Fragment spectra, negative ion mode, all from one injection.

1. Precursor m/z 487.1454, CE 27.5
strong (>30%): 271.046 [C11H11O8-] 487.145 [C21H27O13- precursor]
medium (5-30%): 59.014 [C2H3O2-] 71.014 [C3H3O2-] 89.024 [C3H5O3-] 101.024 [C4H5O3-] 113.024 [C5H5O3-] 119.035 [C4H7O4-] 125.024 [C6H5O3-] 168.006 [C7H4O5-•] 169.014 [C7H5O5-] 211.025 [C9H7O6-] 289.072 [C15H13O6-] 331.083 335.134 [C14H23O9-] 451.124 [C21H23O11-]
weak (<5%): 85.029 [C4H5O2-] 96.960 107.013 109.029 [C6H5O2-] 123.009 123.045 [C7H7O2-] 137.024 [C7H5O3-] 139.004 151.004 203.071 [C12H11O3-] 245.083 [C14H13O4-] 424.097
Result: Likely formula C21H28O13 ([M-H]-, ion C21H27O13-). Confidence 0.97.

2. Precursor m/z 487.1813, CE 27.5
strong (>30%): 59.014 [C2H3O2-] 335.171 [C15H27O8-] 487.184 [C22H31O12- precursor]
medium (5-30%): 71.014 [C3H3O2-] 89.024 [C3H5O3-] 96.960 101.024 [C4H5O3-] 123.009 125.024 [C6H5O3-] 135.045 [C8H7O2-] 151.004 169.014 [C7H5O5-] 173.118 [C9H17O3-] 179.035 [C9H7O4-] 355.118 [C20H19O6-] 472.174
weak (<5%): 73.029 [C3H5O2-] 74.991 85.029 [C4H5O2-] 87.009 [C3H3O3-] 113.024 [C5H5O3-] 139.004 145.030 [C9H5O2-] 307.082 [C15H15O7-] 326.116 336.173 457.148 469.173 [C22H29O11-]
Result: Likely formula C22H32O12 ([M-H]-, ion C22H31O12-). Confidence 0.97.
Chance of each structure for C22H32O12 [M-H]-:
- CCCCC(OC1OC(COC(=O)c2cc(O)c(O)c(O)c2)C(O)C(O)C1O)C(C)CC(=O)O (17%)
- none of these (83%)

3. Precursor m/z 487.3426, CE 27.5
strong (>30%): 487.343 [C30H47O5- precursor]
medium (5-30%): 205.160 [C14H21O-] 425.343 [C29H45O2-]
weak (<5%): 59.014 [C2H3O2-] 97.066 207.174 217.160 [C15H21O-] 221.155 235.171 [C15H23O2-] 249.150 [C15H21O3-] 251.165 [C15H23O3-] 287.202 [C19H27O2-] 289.218 [C19H29O2-] 397.310 409.314 423.327 [C29H43O2-] 424.332 426.345 441.337 [C29H45O3-] 443.352 457.333 [C29H45O4-] 469.331
Result: The ion is C30H47O5-. Class: Prenol lipids. Confidence 1.00.

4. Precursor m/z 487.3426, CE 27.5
strong (>30%): 469.332 [C30H45O4-]
medium (5-30%): 423.327 [C29H43O2-] 470.336
Result: The ion is C30H47O5-. Class: Prenol lipids. Confidence 1.00.

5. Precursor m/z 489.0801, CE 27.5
strong (>30%): 169.014 [C7H5O5-] 453.103 [C20H21O12-]
medium (5-30%): 59.014 [C2H3O2-] 71.014 [C3H3O2-] 96.960 113.024 [C5H5O3-] 123.009 124.016 [C6H4O3-•] 125.024 [C6H5O3-] 151.004 168.006 195.066 [C10H11O4-] 313.056 454.107
weak (<5%): 61.988 82.954 85.029 [C4H5O2-] 89.024 [C3H5O3-] 101.024 [C4H5O3-] 107.014 139.004 139.040 [C7H7O3-] 140.012 162.032 177.055 180.043 183.029 267.072
Result: Likely formula C20H22O12 ([M+Cl]-, ion C20H22ClO12-). Confidence 0.94.
Chance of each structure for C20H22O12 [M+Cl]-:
- COc1cc(OC2OC(COC(=O)c3cc(O)c(O)c(O)c3)C(O)C(O)C2O)ccc1O (6%)
- COc1cc(O)ccc1OC1OC(COC(=O)c2cc(O)c(O)c(O)c2)C(O)C(O)C1O (4%)
- none of these (90%)

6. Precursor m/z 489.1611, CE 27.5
strong (>30%): 59.014 [C2H3O2-] 71.014 [C3H3O2-] 85.029 [C4H5O2-] 113.024 [C5H5O3-] 267.072 [C9H15O9-] 489.160 [C21H29O13- precursor]
medium (5-30%): 57.034 [C3H5O-] 71.050 [C4H7O-] 72.993 [C2HO3-] 73.029 [C3H5O2-] 75.009 [C2H3O3-] 87.009 [C3H3O3-] 89.024 [C3H5O3-] 95.014 [C5H3O2-] 96.960 99.009 [C4H3O3-] 101.024 [C4H5O3-] 121.066 [C8H9O-] 151.113 [C10H15O-] 177.092 [C11H13O2-] 195.102 249.061 [C9H13O8-] 415.125 [C18H23O11-] 445.171
weak (<5%): 93.034 99.045 129.019 165.055
Result: The ion is C21H29O13-. Confidence 1.00.

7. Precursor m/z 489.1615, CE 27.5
strong (>30%): 489.162 [C21H29O13- precursor]
medium (5-30%): 59.014 [C2H3O2-] 71.014 [C3H3O2-] 72.993 [C2HO3-] 73.029 [C3H5O2-] 75.009 [C2H3O3-] 85.030 [C4H5O2-] 87.009 [C3H3O3-] 89.024 [C3H5O3-] 96.960 99.009 [C4H3O3-] 101.024 [C4H5O3-] 113.024 [C5H5O3-] 131.035 [C5H7O4-] 134.037 [C8H6O2-•] 149.046 [C5H9O5-] 160.017 165.055 [C9H9O3-] 175.040 [C10H7O3-] 177.092 [C11H13O2-] 193.051 [C10H9O4-] 239.092 249.061 [C9H13O8-] 267.072 [C9H15O9-]
weak (<5%): 95.014 [C5H3O2-] 150.032 [C8H6O3-•] 151.113 [C10H15O-] 327.108
Result: The ion is C21H29O13-. Confidence 1.00.

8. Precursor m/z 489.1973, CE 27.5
strong (>30%): 59.014 [C2H3O2-] 101.024 [C4H5O3-] 163.061 [C6H11O5-]
medium (5-30%): 71.014 [C3H3O2-] 73.029 [C3H5O2-] 85.029 [C4H5O2-] 87.009 [C3H3O3-] 89.024 [C3H5O3-] 103.040 [C4H7O3-] 113.024 [C5H5O3-] 115.040 [C5H7O3-] 119.035 [C4H7O4-] 125.024 [C6H5O3-] 131.035 [C5H7O4-] 135.045 [C8H7O2-] 143.035 [C6H7O4-] 145.051 [C6H9O4-] 169.014 [C7H5O5-] 205.072 [C8H13O6-] 211.025 [C9H7O6-] 265.093 [C10H17O8-] 271.046 [C11H11O8-] 337.150 [C14H25O9-] 429.175
weak (<5%): 72.993 87.045 [C4H7O2-] 96.960 168.006
Result: The ion is C22H33O12-. Confidence 1.00.

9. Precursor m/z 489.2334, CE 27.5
strong (>30%): 59.014 [C2H3O2-]
Result: The ion is C23H37O11-. Confidence 0.92.

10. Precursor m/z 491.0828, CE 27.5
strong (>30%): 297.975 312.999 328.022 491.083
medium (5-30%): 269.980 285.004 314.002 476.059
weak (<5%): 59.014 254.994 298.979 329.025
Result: Likely formula C22H20O13 ([M-H]-, ion C22H19O13-). Confidence 0.99.
Chance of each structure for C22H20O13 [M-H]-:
- 3,3'-Di-O-Methylellagic Acid 4'-Glucoside, COc1c(O)cc2c(=O)oc3c(OC)c(OC4OC(CO)C(O)C(O)C4O)cc4c(=O)oc1c2c34 (20%)
- COc1cc2c(=O)oc3c(OC)c(OC4OC(CO)C(O)C(O)C4O)cc4c(=O)oc(c1O)c2c34 (in silico) (3%)
- COc1c(O)cc2c(=O)oc3c(OC)c(OC4OC(OC)C(O)C(O)C4O)cc4c(=O)oc1c2c34 (3%)
- none of these (74%)

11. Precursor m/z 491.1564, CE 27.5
strong (>30%): 59.014 [C2H3O2-] 93.035 [C6H5O-] 137.024 [C7H5O3-] 179.035 [C9H7O4-] 239.056 [C11H11O6-] 491.155 [C24H27O11- precursor]
medium (5-30%): 71.014 [C3H3O2-] 135.045 [C8H7O2-] 136.017 [C7H4O3-•] 151.004 151.040 [C8H7O3-] 209.046 [C10H9O5-] 287.056 [C15H11O6-] 299.077 371.135 [C17H23O9-]
weak (<5%): 61.988 85.029 89.024 [C3H5O3-] 96.960 101.024 [C4H5O3-] 107.050 108.021 113.025 [C5H5O3-] 123.045 149.024 153.056 175.040 329.030
Result: Likely formula C24H28O11 ([M-H]-, ion C24H27O11-). Confidence 0.98.

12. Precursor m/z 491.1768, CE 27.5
strong (>30%): 267.072 [C9H15O9-] 491.178 [C21H31O13- precursor]
medium (5-30%): 59.014 [C2H3O2-] 61.988 71.014 [C3H3O2-] 73.029 [C3H5O2-] 75.009 [C2H3O3-] 85.030 [C4H5O2-] 87.009 [C3H3O3-] 89.024 [C3H5O3-] 96.960 99.009 [C4H3O3-] 113.024 [C5H5O3-] 161.024 [C9H5O3-] 249.061 [C9H13O8-] 455.118
weak (<5%): 57.034 [C3H5O-] 72.993 [C2HO3-] 88.988 [C2HO4-] 95.014 [C5H3O2-] 101.025 [C4H5O3-] 121.066 [C8H9O-] 123.045 [C7H7O2-] 149.060 [C9H9O2-] 153.056 [C8H9O3-] 179.108 [C11H15O2-] 197.118 [C11H17O3-] 315.145 [C15H23O7-]
Result: The ion is C21H31O13-. Confidence 1.00.

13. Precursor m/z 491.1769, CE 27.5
strong (>30%): 59.014 [C2H3O2-] 71.014 [C3H3O2-] 89.024 [C3H5O3-] 101.024 [C4H5O3-] 125.024 [C6H5O3-] 163.061 [C6H11O5-] 307.103 [C12H19O9-]
medium (5-30%): 61.988 73.029 [C3H5O2-] 75.009 [C2H3O3-] 85.029 [C4H5O2-] 87.009 [C3H3O3-] 88.988 [C2HO4-] 96.960 97.029 [C5H5O2-] 103.040 [C4H7O3-] 108.022 [C6H4O2-•] 113.025 [C5H5O3-] 119.035 [C4H7O4-] 120.997 123.045 [C7H7O2-] 138.020 138.056 177.019 [C9H5O4-] 297.975 313.000 328.023 491.174 [C21H31O13- precursor]
Result: The ion is C21H31O13-. Confidence 1.00.

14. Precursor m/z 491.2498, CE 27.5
strong (>30%): 59.014 [C2H3O2-] 87.045 [C4H7O2-] 96.960 155.108 [C9H15O2-] 199.097 [C10H15O4-] 269.176 [C15H25O4-]
medium (5-30%): 61.988 71.014 [C3H3O2-] 85.029 [C4H5O2-] 101.024 [C4H5O3-] 113.024 [C5H5O3-] 137.097 [C9H13O-] 241.108 297.975 298.983 312.999 314.006 328.021 329.029 329.106
weak (<5%): 73.029 [C3H5O2-] 89.025 [C3H5O3-] 123.045 [C7H7O2-] 270.178 270.988 285.003 301.128 431.226
Result: The ion is C23H39O11-. Confidence 0.95.

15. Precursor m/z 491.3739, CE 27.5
strong (>30%): 491.374 [C30H51O5- precursor]
medium (5-30%): 72.993 [C2HO3-] 207.175 [C14H23O-]
weak (<5%): 59.014 [C2H3O2-] 179.144 191.144 205.160 [C14H21O-] 221.155 235.170 [C15H23O2-] 237.186 265.181 [C16H25O3-] 281.176 [C16H25O4-] 283.192 [C16H27O4-] 429.377 443.354 [C29H47O3-] 473.364 [C30H49O4-]
Result: Likely formula C30H52O5 ([M-H]-, ion C30H51O5-). Class: Prenol lipids. Confidence 0.98.

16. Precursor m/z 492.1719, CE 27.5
strong (>30%): 138.056 [C7H8NO2-] 432.150 [C18H26NO11-]
medium (5-30%): 59.014 [C2H3O2-] 123.033 454.107
weak (<5%): 61.988 71.014 [C3H3O2-] 89.024 [C3H5O3-] 96.960 101.024 125.025 [C6H5O3-] 131.035 138.020 169.014 [C7H5O5-] 170.018 293.088 300.110
Result: The ion is C20H30NO13-. Confidence 0.96.

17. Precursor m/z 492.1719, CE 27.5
strong (>30%): 138.056 [C7H8NO2-] 432.151 [C18H26NO11-]
medium (5-30%): 59.014 [C2H3O2-] 123.033 138.020 [C6H4NO3-]
weak (<5%): 71.014 89.024 [C3H5O3-] 139.059 293.087 300.109
Result: The ion is C20H30NO13-. Confidence 0.96.

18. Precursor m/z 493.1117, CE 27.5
strong (>30%): 120.997 133.066 [C9H9O-] 163.076 [C10H11O2-] 191.071 [C11H11O3-] 194.058 [C10H10O4-•] 205.050 [C11H9O4-] 209.082 [C11H13O4-] 233.082 [C13H13O4-] 235.061 [C12H11O5-]
medium (5-30%): 59.014 [C2H3O2-] 61.988 71.014 [C3H3O2-] 89.024 [C3H5O3-] 93.035 [C6H5O-] 96.960 111.045 [C6H7O2-] 119.050 [C8H7O-] 137.024 [C7H5O3-] 143.050 [C10H7O-] 145.066 [C10H9O-] 161.025 [C9H5O3-] 161.061 [C10H9O2-] 173.060 [C11H9O2-] 176.048 179.035 [C9H7O4-] 277.071 [C14H13O6-] 301.092 [C13H17O8-] 457.134
Result: The ion is C20H26ClO12-. Confidence 0.90.

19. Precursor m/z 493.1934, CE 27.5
strong (>30%): 59.014 [C2H3O2-] 493.192 [C21H33O13- precursor]
medium (5-30%): 71.014 [C3H3O2-] 75.009 [C2H3O3-] 85.029 [C4H5O2-] 89.024 [C3H5O3-] 99.009 [C4H3O3-] 113.024 [C5H5O3-] 139.113 [C9H15O-] 181.123 [C11H17O2-] 183.102 [C10H15O3-] 249.061 [C9H13O8-] 297.975 298.979 299.980 312.999 314.002 315.004 328.022 329.026 330.028
weak (<5%): 87.009 [C3H3O3-] 225.113 [C12H17O4-] 270.984 271.987 317.160 [C15H25O7-] 433.243 475.181
Result: The ion is C21H33O13-. Confidence 0.93.

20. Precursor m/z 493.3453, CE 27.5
strong (>30%): 493.344 [C30H50ClO3- precursor]
medium (5-30%): 61.988 283.164 457.369 [C30H49O3-]
Result: The ion is C30H50ClO3-. Class: Prenol lipids. Confidence 0.92.

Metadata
Organism listed for the study: Camellia sinensis
Instrument: Q Exactive
Study: Reference metabolome of Camellia sinensis, several tissues, redundant spectra removed
